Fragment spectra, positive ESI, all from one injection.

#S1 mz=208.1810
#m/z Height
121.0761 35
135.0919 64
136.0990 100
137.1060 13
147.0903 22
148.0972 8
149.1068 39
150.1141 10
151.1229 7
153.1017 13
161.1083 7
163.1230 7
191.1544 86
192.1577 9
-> Likely formula C12H21N3 ([M+H]+, ion C12H22N3+). RT 2.6 min.
Assigned peaks: 191.1544 = C12H19N2+ (loss of NH3) | 163.1230 = C10H15N2+ (loss of C2H7N) | 151.1229 = C9H15N2+ (loss of C3H7N) | 149.1068 = C9H13N2+ (loss of C3H9N) | 136.0990 = C8H12N2+• | 135.0919 = C8H11N2+ (loss of C4H11N) | 121.0761 = C7H9N2+ (loss of C5H13N)

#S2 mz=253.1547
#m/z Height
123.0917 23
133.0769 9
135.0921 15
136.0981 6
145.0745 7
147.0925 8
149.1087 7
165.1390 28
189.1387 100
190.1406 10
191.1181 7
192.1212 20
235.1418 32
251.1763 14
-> Likely formula C13H20N2O3 ([M+H]+, ion C13H21N2O3+). RT 2.7 min.
Assigned peaks: 191.1181 = C11H15N2O+ (loss of C2H6O2) | 189.1387 = C12H17N2+ (loss of CH2O2 + H2O) | 165.1390 = C10H17N2+ (loss of C3H4O3) | 147.0925 = C9H11N2+ | 135.0921 = C8H11N2+ | 133.0769 = C8H9N2+ | 123.0917 = C7H11N2+

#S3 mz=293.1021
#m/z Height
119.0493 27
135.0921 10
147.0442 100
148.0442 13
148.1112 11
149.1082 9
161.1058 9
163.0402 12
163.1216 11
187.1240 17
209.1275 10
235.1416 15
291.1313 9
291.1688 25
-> Composition C15H17O6+; not identified further. RT 2.8 min.
Assigned peaks: 147.0442 = C9H7O2+ | 119.0493 = C8H7O+

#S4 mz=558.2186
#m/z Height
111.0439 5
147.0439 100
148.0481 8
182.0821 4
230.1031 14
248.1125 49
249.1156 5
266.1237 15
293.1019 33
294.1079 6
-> Likely formula C25H35NO13 ([M+H]+, ion C25H36NO13+). RT 2.9 min.
Assigned peaks: 293.1019 = C15H17O6+ | 266.1237 = C10H20NO7+ | 248.1125 = C10H18NO6+ | 230.1031 = C10H16NO5+ | 182.0821 = C9H12NO3+ | 147.0439 = C9H7O2+ | 111.0439 = C6H7O2+

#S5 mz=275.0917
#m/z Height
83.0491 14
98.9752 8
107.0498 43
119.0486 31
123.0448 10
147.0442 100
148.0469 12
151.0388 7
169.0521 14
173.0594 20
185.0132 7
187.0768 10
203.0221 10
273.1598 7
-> Composition C15H15O5+; not identified further. RT 2.9 min.
Assigned peaks: 173.0594 = C11H9O2+ | 151.0388 = C8H7O3+ | 147.0442 = C9H7O2+ | 123.0448 = C7H7O2+ | 119.0486 = C8H7O+ | 107.0498 = C7H7O+ | 83.0491 = C5H7O+

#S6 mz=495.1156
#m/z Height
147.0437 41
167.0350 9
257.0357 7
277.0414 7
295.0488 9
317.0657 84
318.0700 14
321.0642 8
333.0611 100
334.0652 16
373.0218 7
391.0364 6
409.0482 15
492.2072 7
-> Likely formula C22H22O13 ([M+H]+, ion C22H23O13+). Class: Flavonoids. RT 3.2 min.
Assigned peaks: 333.0611 = C16H13O8+ | 317.0657 = C16H13O7+ | 277.0414 = C6H13O12+ | 147.0437 = C9H7O2+

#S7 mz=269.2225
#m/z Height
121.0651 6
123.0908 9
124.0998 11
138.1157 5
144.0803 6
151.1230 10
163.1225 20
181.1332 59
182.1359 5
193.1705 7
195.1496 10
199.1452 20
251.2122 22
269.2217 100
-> Ion formula probably C15H29N2O2+. RT 3.2 min.
Assigned peaks: 269.2217 = precursor | 251.2122 = C15H27N2O+ (loss of H2O) | 195.1496 = C11H19N2O+ (loss of C4H10O) | 193.1705 = C12H21N2+ (loss of C3H8O2) | 181.1332 = C10H17N2O+ (loss of C5H12O) | 151.1230 = C9H15N2+ | 144.0803 = C10H10N+ | 123.0908 = C7H11N2+ | 121.0651 = C8H9O+

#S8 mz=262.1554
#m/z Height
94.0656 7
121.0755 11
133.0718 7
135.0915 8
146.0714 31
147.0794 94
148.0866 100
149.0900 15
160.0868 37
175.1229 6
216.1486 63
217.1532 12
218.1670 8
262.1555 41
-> Likely formula C14H19N3O2 ([M+H]+, ion C14H20N3O2+). Class: Carboxylic acids and derivatives. RT 3.6 min.
Assigned peaks: 262.1555 = precursor | 216.1486 = C13H18N3+ (loss of CH2O2) | 175.1229 = C11H15N2+ (loss of C3H5NO2) | 160.0868 = C9H10N3+ | 148.0866 = C8H10N3+ | 147.0794 = C8H9N3+• | 146.0714 = C8H8N3+ | 135.0915 = C8H11N2+ | 121.0755 = C7H9N2+ | 94.0656 = C6H8N+

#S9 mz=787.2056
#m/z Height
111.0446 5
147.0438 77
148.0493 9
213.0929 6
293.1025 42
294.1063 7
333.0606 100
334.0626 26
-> Composition C37H39O19+; not identified further. Class: Flavonoids. RT 3.9 min.
Assigned peaks: 333.0606 = C16H13O8+ | 293.1025 = C15H17O6+ | 147.0438 = C9H7O2+ | 111.0446 = C6H7O2+

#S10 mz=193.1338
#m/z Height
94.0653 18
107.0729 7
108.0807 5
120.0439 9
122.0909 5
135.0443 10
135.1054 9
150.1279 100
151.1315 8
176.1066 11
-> Likely formula C11H16N2O ([M+H]+, ion C11H17N2O+). RT 4.0 min.
Assigned peaks: 176.1066 = C11H14NO+ (loss of NH3) | 150.1279 = C10H16N+ (loss of HNCO) | 120.0439 = C7H6NO+ (loss of C4H11N) | 108.0807 = C7H10N+ (loss of C4H7NO) | 94.0653 = C6H8N+ (loss of C5H9NO)

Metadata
Source: Solanum tuberosum
Acquired on: maXis
Preparation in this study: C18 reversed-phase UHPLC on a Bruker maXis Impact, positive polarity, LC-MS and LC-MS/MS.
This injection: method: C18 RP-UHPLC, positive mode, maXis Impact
Project: Food potato 2018
